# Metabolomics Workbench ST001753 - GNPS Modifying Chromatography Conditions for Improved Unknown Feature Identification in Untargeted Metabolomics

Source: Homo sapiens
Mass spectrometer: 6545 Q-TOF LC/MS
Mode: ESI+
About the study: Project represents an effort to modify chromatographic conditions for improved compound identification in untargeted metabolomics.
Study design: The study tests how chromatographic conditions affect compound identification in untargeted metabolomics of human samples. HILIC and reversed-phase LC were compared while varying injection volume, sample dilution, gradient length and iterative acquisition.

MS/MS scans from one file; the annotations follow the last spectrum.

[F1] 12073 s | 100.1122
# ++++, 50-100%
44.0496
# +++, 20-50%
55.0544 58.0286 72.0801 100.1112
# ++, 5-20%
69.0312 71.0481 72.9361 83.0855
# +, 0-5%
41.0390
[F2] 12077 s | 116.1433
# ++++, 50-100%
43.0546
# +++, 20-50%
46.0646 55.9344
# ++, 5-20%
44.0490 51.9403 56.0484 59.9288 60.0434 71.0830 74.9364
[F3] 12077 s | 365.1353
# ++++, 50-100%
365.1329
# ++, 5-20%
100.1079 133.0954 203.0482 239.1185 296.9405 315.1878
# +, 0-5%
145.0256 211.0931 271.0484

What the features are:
F1 (100.1122): Likely formula C6H13N ([M+H]+, ion C6H14N+).
Peak formulas, by exact mass: 41.0390 C3H5+ (C3H9N lost) | 44.0496 C2H6N+ (C4H8 lost) | 55.0544 C4H7+ (C2H7N lost) | 72.0801 C4H10N+ (C2H4 lost) | 83.0855 C6H11+ (NH3 lost) | 100.1112 C6H14N+ precursor
Possible structures for C6H13N [M+H]+ (probability): CC1CCCCN1: 0.13 | Cyclohexylamine, NC1CCCCC1: 0.06 | 2,5-dimethylpyrrolidine, CC1CCC(C)N1: 0.03 | none of these: 0.78
F2 (116.1433): Likely formula C7H17N ([M+H]+, ion C7H18N+). Likely class: Organonitrogen compounds.
Peak formulas, by exact mass: 43.0546 C3H7+ (C4H11N lost) | 44.0490 C2H6N+ (C5H12 lost) | 46.0646 C2H8N+ (C5H10 lost)
Possible structures for C7H17N [M+H]+ (probability): N,N-dimethylpentan-1-amine, CCCCCN(C)C: 0.10 | none of these: 0.90
F3 (365.1353): Unassigned.
